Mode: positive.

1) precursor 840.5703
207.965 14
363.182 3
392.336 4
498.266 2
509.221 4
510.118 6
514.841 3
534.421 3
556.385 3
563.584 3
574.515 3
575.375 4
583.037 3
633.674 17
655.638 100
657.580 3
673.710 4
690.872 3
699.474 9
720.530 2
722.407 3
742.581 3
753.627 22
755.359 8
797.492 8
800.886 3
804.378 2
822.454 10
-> No annotation. RT 2448 s.

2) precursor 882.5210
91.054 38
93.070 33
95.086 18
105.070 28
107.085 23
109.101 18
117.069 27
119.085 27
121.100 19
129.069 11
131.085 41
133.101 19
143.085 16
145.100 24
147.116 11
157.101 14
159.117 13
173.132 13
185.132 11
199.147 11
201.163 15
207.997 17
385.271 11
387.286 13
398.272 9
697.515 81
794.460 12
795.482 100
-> Level 3: PS 44:11 | C50H76NO10P | [M+H]+. RT 2483 s.
Annotated peaks: m/z 91.054 C7H7+ | m/z 93.070 C7H9+ | m/z 95.086 C7H11+ | m/z 105.070 C8H9+ | m/z 107.085 C8H11+ | m/z 109.101 C8H13+ | m/z 117.069 C9H9+ | m/z 119.085 C9H11+ | m/z 121.100 C9H13+ | m/z 129.069 C10H9+ | m/z 131.085 C10H11+ | m/z 133.101 C10H13+ | m/z 143.085 C11H11+ | m/z 145.100 C11H13+ | m/z 147.116 C11H15+ | m/z 157.101 C12H13+ | m/z 159.117 C12H15+ | m/z 173.132 C13H17+ | m/z 185.132 C14H17+ | m/z 199.147 C15H19+ | m/z 201.163 C15H21+

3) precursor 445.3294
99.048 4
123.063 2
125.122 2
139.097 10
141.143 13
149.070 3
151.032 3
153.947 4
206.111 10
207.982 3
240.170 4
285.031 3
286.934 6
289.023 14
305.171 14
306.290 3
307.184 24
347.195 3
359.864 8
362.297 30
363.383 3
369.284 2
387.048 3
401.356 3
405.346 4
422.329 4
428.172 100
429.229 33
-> Not annotated. RT 2500 s.

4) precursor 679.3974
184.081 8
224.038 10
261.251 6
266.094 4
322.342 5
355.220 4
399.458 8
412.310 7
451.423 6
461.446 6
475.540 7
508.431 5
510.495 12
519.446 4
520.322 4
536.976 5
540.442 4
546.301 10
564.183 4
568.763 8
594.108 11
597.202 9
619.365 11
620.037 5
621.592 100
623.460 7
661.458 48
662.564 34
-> Unassigned. RT 2554 s.

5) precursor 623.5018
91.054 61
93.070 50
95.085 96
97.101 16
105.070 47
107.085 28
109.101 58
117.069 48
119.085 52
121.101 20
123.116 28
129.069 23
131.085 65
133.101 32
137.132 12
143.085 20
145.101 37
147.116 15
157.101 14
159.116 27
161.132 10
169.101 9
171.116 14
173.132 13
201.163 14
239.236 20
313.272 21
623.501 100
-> Ion C41H67O4+, likely [M+H-H2O]+ of C41H68O5; structure open. RT 2565 s.
Annotated peaks: m/z 91.054 C7H7+ | m/z 93.070 C7H9+ | m/z 95.085 C7H11+ | m/z 97.101 C7H13+ | m/z 105.070 C8H9+ | m/z 107.085 C8H11+ | m/z 109.101 C8H13+ | m/z 117.069 C9H9+ | m/z 119.085 C9H11+ | m/z 121.101 C9H13+ | m/z 123.116 C9H15+ | m/z 129.069 C10H9+ | m/z 131.085 C10H11+ | m/z 133.101 C10H13+ | m/z 137.132 C10H17+ | m/z 143.085 C11H11+ | m/z 145.101 C11H13+ | m/z 147.116 C11H15+ | m/z 157.101 C12H13+ | m/z 159.116 C12H15+ | m/z 161.132 C12H17+ | m/z 169.101 C13H13+ | m/z 171.116 C13H15+ | m/z 173.132 C13H17+ | m/z 201.163 C15H21+ | m/z 239.236 C16H31O+ | m/z 313.272 C19H37O3+ | m/z 623.501 C41H67O4+ (precursor)

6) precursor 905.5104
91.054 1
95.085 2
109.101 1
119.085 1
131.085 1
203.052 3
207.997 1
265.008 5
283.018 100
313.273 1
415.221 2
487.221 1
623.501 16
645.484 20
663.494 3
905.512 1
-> Lipid PI 38:6 (C47H79O13P, [M+Na]+); chains and positions are not fixed. RT 2571 s.
Annotated peaks: m/z 265.008 C6H11NaO8P+ | m/z 283.018 C6H13NaO9P+ | m/z 905.512 C47H79NaO13P+ (precursor)

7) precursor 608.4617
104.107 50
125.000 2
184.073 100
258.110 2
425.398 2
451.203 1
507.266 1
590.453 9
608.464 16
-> Fragments are those of a lysophosphatidylcholine. Mass fits LPC 24:0, C32H66NO7P, as [M+H]+. RT 2586 s.
Annotated peaks: m/z 104.107 C5H14NO+ | m/z 184.073 C5H15NO4P+ | m/z 590.453 C32H65NO6P+ (H2O lost) | m/z 608.464 C32H67NO7P+ (precursor)

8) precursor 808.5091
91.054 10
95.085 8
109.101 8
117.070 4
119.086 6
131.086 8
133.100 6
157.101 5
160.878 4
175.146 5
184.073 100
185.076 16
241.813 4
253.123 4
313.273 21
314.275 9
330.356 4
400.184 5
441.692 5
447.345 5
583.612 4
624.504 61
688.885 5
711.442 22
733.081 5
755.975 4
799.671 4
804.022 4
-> Ion C44H75NO10P+, likely [M+H]+ of C44H74NO10P; structure open. RT 2667 s.
Annotated peaks: m/z 91.054 C7H7+ | m/z 95.085 C7H11+ | m/z 109.101 C8H13+ | m/z 117.070 C9H9+ | m/z 119.086 C9H11+ | m/z 131.086 C10H11+ | m/z 157.101 C12H13+ | m/z 184.073 C5H15NO4P+ | m/z 313.273 C19H37O3+ | m/z 447.345 C28H47O4+

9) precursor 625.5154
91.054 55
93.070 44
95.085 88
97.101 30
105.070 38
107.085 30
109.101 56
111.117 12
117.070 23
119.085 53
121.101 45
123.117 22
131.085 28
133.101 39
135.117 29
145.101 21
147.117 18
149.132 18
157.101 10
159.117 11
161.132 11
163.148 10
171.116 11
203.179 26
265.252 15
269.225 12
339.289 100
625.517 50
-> Ion C41H69O4+, likely [M+H-H2O]+ of C41H70O5; structure open. RT 2697 s.
Annotated peaks: m/z 91.054 C7H7+ | m/z 93.070 C7H9+ | m/z 95.085 C7H11+ | m/z 97.101 C7H13+ | m/z 105.070 C8H9+ | m/z 107.085 C8H11+ | m/z 109.101 C8H13+ | m/z 111.117 C8H15+ | m/z 117.070 C9H9+ | m/z 119.085 C9H11+ | m/z 121.101 C9H13+ | m/z 123.117 C9H15+ | m/z 131.085 C10H11+ | m/z 133.101 C10H13+ | m/z 135.117 C10H15+ | m/z 145.101 C11H13+ | m/z 147.117 C11H15+ | m/z 149.132 C11H17+ | m/z 157.101 C12H13+ | m/z 159.117 C12H15+ | m/z 161.132 C12H17+ | m/z 163.148 C12H19+ | m/z 171.116 C13H15+ | m/z 203.179 C15H23+ | m/z 265.252 C18H33O+ | m/z 269.225 C20H29+ | m/z 339.289 C21H39O3+ | m/z 625.517 C41H69O4+ (precursor)

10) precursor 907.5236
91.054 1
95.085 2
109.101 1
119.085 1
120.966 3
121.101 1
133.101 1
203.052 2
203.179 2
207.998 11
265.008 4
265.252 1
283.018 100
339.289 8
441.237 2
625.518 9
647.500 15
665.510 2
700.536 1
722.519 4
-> Ion C47H81NaO13P+, likely [M+Na]+ of C47H81O13P; structure open. Class: Glycerophospholipids. RT 2706 s.
Annotated peaks: m/z 265.008 C6H11NaO8P+ | m/z 283.018 C6H13NaO9P+ | m/z 339.289 C21H39O3+

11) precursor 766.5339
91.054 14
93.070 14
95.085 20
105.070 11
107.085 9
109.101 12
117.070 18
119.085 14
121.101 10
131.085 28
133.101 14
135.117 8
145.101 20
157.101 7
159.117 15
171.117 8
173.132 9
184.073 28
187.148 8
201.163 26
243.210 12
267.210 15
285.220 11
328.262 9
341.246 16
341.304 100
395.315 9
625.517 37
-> Composition C43H77NO8P+; not identified further. RT 2721 s.
Annotated peaks: m/z 91.054 C7H7+ | m/z 93.070 C7H9+ | m/z 95.085 C7H11+ | m/z 105.070 C8H9+ | m/z 107.085 C8H11+ | m/z 109.101 C8H13+ | m/z 117.070 C9H9+ | m/z 119.085 C9H11+ | m/z 121.101 C9H13+ | m/z 131.085 C10H11+ | m/z 133.101 C10H13+ | m/z 135.117 C10H15+ | m/z 145.101 C11H13+ | m/z 157.101 C12H13+ | m/z 159.117 C12H15+ | m/z 171.117 C13H15+ | m/z 173.132 C13H17+ | m/z 184.073 C5H15NO4P+ | m/z 187.148 C14H19+ | m/z 201.163 C15H21+ | m/z 243.210 C18H27+ | m/z 267.210 C20H27+ | m/z 285.220 C20H29O+ | m/z 328.262 C22H34NO+ | m/z 341.304 C21H41O3+ | m/z 395.315 C24H43O4+ | m/z 625.517 C41H69O4+

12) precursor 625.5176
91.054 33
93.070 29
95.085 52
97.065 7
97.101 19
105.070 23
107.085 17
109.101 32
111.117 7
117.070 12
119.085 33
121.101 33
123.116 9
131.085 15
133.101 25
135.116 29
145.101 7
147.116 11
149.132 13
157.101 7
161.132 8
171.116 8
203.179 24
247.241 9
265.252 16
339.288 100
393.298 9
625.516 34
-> Ion C41H69O4+, likely [M+H-H2O]+ of C41H70O5; structure open. Class: Glycerolipids. RT 2759 s.
Annotated peaks: m/z 91.054 C7H7+ | m/z 93.070 C7H9+ | m/z 95.085 C7H11+ | m/z 97.065 C6H9O+ | m/z 97.101 C7H13+ | m/z 105.070 C8H9+ | m/z 107.085 C8H11+ | m/z 109.101 C8H13+ | m/z 111.117 C8H15+ | m/z 117.070 C9H9+ | m/z 119.085 C9H11+ | m/z 121.101 C9H13+ | m/z 123.116 C9H15+ | m/z 131.085 C10H11+ | m/z 133.101 C10H13+ | m/z 135.116 C10H15+ | m/z 145.101 C11H13+ | m/z 147.116 C11H15+ | m/z 149.132 C11H17+ | m/z 157.101 C12H13+ | m/z 161.132 C12H17+ | m/z 171.116 C13H15+ | m/z 203.179 C15H23+ | m/z 247.241 C18H31+ | m/z 265.252 C18H33O+ | m/z 339.288 C21H39O3+ | m/z 393.298 C24H41O4+ | m/z 625.516 C41H69O4+ (precursor)

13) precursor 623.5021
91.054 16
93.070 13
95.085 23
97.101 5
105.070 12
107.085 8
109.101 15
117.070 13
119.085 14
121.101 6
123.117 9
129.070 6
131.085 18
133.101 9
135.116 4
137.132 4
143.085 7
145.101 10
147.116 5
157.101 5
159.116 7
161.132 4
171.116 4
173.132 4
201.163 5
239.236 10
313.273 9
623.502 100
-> Ion C41H67O4+, likely [M+H-H2O]+ of C41H68O5; structure open. RT 2762 s.
Annotated peaks: m/z 91.054 C7H7+ | m/z 93.070 C7H9+ | m/z 95.085 C7H11+ | m/z 97.101 C7H13+ | m/z 105.070 C8H9+ | m/z 107.085 C8H11+ | m/z 109.101 C8H13+ | m/z 117.070 C9H9+ | m/z 119.085 C9H11+ | m/z 121.101 C9H13+ | m/z 123.117 C9H15+ | m/z 129.070 C10H9+ | m/z 131.085 C10H11+ | m/z 133.101 C10H13+ | m/z 135.116 C10H15+ | m/z 137.132 C10H17+ | m/z 143.085 C11H11+ | m/z 145.101 C11H13+ | m/z 147.116 C11H15+ | m/z 157.101 C12H13+ | m/z 159.116 C12H15+ | m/z 161.132 C12H17+ | m/z 171.116 C13H15+ | m/z 173.132 C13H17+ | m/z 201.163 C15H21+ | m/z 239.236 C16H31O+ | m/z 313.273 C19H37O3+ | m/z 623.502 C41H67O4+ (precursor)

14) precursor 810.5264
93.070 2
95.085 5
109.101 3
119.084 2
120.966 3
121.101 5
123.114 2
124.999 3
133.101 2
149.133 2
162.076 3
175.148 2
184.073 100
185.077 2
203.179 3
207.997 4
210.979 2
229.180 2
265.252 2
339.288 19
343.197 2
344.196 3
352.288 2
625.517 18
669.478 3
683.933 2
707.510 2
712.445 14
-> Ion C44H77NO10P+, likely [M+H]+ of C44H76NO10P; structure open. Class: Glycerophospholipids. RT 2776 s.
Annotated peaks: m/z 95.085 C7H11+ | m/z 121.101 C9H13+ | m/z 184.073 C5H15NO4P+ | m/z 339.288 C21H39O3+ | m/z 712.445 C42H65O7P+•

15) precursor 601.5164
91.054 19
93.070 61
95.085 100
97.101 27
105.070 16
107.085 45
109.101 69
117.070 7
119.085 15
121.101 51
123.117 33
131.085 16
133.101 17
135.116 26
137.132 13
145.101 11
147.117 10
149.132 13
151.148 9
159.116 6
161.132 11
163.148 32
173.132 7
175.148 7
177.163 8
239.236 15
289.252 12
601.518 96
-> Ion C39H69O4+, likely [M+H-H2O]+ of C39H70O5; structure open. RT 2818 s.
Annotated peaks: m/z 91.054 C7H7+ | m/z 93.070 C7H9+ | m/z 95.085 C7H11+ | m/z 97.101 C7H13+ | m/z 105.070 C8H9+ | m/z 107.085 C8H11+ | m/z 109.101 C8H13+ | m/z 117.070 C9H9+ | m/z 119.085 C9H11+ | m/z 121.101 C9H13+ | m/z 123.117 C9H15+ | m/z 131.085 C10H11+ | m/z 133.101 C10H13+ | m/z 135.116 C10H15+ | m/z 137.132 C10H17+ | m/z 145.101 C11H13+ | m/z 147.117 C11H15+ | m/z 149.132 C11H17+ | m/z 151.148 C11H19+ | m/z 159.116 C12H15+ | m/z 161.132 C12H17+ | m/z 163.148 C12H19+ | m/z 173.132 C13H17+ | m/z 175.148 C13H19+ | m/z 177.163 C13H21+ | m/z 239.236 C16H31O+ | m/z 289.252 C20H33O+ | m/z 601.518 C39H69O4+ (precursor)

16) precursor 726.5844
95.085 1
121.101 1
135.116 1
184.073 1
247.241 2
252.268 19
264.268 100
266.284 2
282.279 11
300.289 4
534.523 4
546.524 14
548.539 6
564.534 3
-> Lipid: HexCer 18:1;O2/18:1 (C42H79NO8, [M+H]+). RT 2822 s.
Annotated peaks: m/z 252.268 C17H34N+ | m/z 264.268 C18H34N+ | m/z 282.279 C18H36NO+ | m/z 534.523 C35H68NO2+ | m/z 546.524 C36H68NO2+ | m/z 548.539 C36H70NO2+

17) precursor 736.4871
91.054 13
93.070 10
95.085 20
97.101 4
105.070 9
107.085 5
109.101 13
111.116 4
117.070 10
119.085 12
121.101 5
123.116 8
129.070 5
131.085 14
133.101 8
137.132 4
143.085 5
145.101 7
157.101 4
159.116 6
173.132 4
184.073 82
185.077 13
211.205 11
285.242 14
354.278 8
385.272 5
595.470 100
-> Composition C41H71NO8P+; not identified further. RT 2826 s.
Annotated peaks: m/z 91.054 C7H7+ | m/z 93.070 C7H9+ | m/z 95.085 C7H11+ | m/z 105.070 C8H9+ | m/z 107.085 C8H11+ | m/z 109.101 C8H13+ | m/z 111.116 C8H15+ | m/z 117.070 C9H9+ | m/z 119.085 C9H11+ | m/z 121.101 C9H13+ | m/z 123.116 C9H15+ | m/z 129.070 C10H9+ | m/z 131.085 C10H11+ | m/z 133.101 C10H13+ | m/z 143.085 C11H11+ | m/z 145.101 C11H13+ | m/z 157.101 C12H13+ | m/z 159.116 C12H15+ | m/z 184.073 C5H15NO4P+ | m/z 211.205 C14H27O+ | m/z 285.242 C17H33O3+ | m/z 354.278 C24H36NO+ | m/z 385.272 C25H37O3+ | m/z 595.470 C39H63O4+

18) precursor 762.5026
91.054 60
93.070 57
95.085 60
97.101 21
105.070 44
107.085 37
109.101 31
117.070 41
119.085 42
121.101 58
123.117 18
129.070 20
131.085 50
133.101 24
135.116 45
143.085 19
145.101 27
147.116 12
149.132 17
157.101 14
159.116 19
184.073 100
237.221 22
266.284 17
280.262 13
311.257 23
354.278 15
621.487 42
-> Composition C43H73NO8P+; not identified further. RT 2871 s.
Annotated peaks: m/z 91.054 C7H7+ | m/z 93.070 C7H9+ | m/z 95.085 C7H11+ | m/z 97.101 C7H13+ | m/z 105.070 C8H9+ | m/z 107.085 C8H11+ | m/z 109.101 C8H13+ | m/z 117.070 C9H9+ | m/z 119.085 C9H11+ | m/z 121.101 C9H13+ | m/z 123.117 C9H15+ | m/z 129.070 C10H9+ | m/z 131.085 C10H11+ | m/z 133.101 C10H13+ | m/z 135.116 C10H15+ | m/z 143.085 C11H11+ | m/z 145.101 C11H13+ | m/z 147.116 C11H15+ | m/z 149.132 C11H17+ | m/z 157.101 C12H13+ | m/z 159.116 C12H15+ | m/z 184.073 C5H15NO4P+ | m/z 237.221 C16H29O+ | m/z 266.284 C18H36N+ | m/z 280.262 C18H34NO+ | m/z 311.257 C19H35O3+ | m/z 354.278 C24H36NO+ | m/z 621.487 C41H65O4+

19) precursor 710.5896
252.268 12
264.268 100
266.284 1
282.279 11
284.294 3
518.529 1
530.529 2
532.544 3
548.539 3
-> Ion C42H80NO7+, likely [M+H-H2O]+ of C42H81NO8; structure open. RT 2898 s.
Annotated peaks: m/z 252.268 C17H34N+ | m/z 264.268 C18H34N+ | m/z 282.279 C18H36NO+

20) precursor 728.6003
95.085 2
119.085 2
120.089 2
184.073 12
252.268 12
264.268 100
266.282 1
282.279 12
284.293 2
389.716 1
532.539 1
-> Head-group and chain ions give hexosylceramide: HexCer 18:1;O2/18:0, C42H81NO8, [M+H]+. RT 2898 s.
Annotated peaks: m/z 252.268 C17H34N+ | m/z 264.268 C18H34N+ | m/z 282.279 C18H36NO+

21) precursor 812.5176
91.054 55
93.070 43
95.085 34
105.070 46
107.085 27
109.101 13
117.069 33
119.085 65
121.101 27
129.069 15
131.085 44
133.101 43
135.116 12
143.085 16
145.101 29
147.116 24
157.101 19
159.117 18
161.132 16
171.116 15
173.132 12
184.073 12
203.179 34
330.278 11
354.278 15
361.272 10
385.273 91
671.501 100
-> Composition C47H75NO8P+; not identified further. RT 2913 s.
Annotated peaks: m/z 91.054 C7H7+ | m/z 93.070 C7H9+ | m/z 95.085 C7H11+ | m/z 105.070 C8H9+ | m/z 107.085 C8H11+ | m/z 109.101 C8H13+ | m/z 117.069 C9H9+ | m/z 119.085 C9H11+ | m/z 121.101 C9H13+ | m/z 129.069 C10H9+ | m/z 131.085 C10H11+ | m/z 133.101 C10H13+ | m/z 135.116 C10H15+ | m/z 143.085 C11H11+ | m/z 145.101 C11H13+ | m/z 147.116 C11H15+ | m/z 157.101 C12H13+ | m/z 159.117 C12H15+ | m/z 161.132 C12H17+ | m/z 171.116 C13H15+ | m/z 173.132 C13H17+ | m/z 184.073 C5H15NO4P+ | m/z 203.179 C15H23+ | m/z 330.278 C22H36NO+ | m/z 354.278 C24H36NO+ | m/z 361.272 C23H37O3+ | m/z 385.273 C25H37O3+ | m/z 671.501 C45H67O4+

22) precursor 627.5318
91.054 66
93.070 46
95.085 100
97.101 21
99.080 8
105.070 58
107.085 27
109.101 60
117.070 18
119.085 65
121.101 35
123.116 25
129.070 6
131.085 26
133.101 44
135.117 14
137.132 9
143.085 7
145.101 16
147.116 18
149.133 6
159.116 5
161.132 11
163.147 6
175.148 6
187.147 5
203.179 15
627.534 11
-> Ion C41H71O4+, likely [M+H-H2O]+ of C41H72O5; structure open. RT 2917 s.
Annotated peaks: m/z 91.054 C7H7+ | m/z 93.070 C7H9+ | m/z 95.085 C7H11+ | m/z 97.101 C7H13+ | m/z 99.080 C6H11O+ | m/z 105.070 C8H9+ | m/z 107.085 C8H11+ | m/z 109.101 C8H13+ | m/z 117.070 C9H9+ | m/z 119.085 C9H11+ | m/z 121.101 C9H13+ | m/z 123.116 C9H15+ | m/z 129.070 C10H9+ | m/z 131.085 C10H11+ | m/z 133.101 C10H13+ | m/z 135.117 C10H15+ | m/z 137.132 C10H17+ | m/z 143.085 C11H11+ | m/z 145.101 C11H13+ | m/z 147.116 C11H15+ | m/z 149.133 C11H17+ | m/z 159.116 C12H15+ | m/z 161.132 C12H17+ | m/z 163.147 C12H19+ | m/z 175.148 C13H19+ | m/z 187.147 C14H19+ | m/z 203.179 C15H23+ | m/z 627.534 C41H71O4+ (precursor)

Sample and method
Species: Mus musculus
Acquired on: LTQ Orbitrap Velos
Sample: treatment: wild-type West Nile virus; strain: C57BL/6J; material: brain cortex; extract: MPLEx chloroform/methanol, lipid phase; time: 4 days; method: LC-MS/MS lipidomics, positive mode, C18 150 mm
Dataset: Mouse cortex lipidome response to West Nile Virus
Keywords: omics, lipidomics, WNV
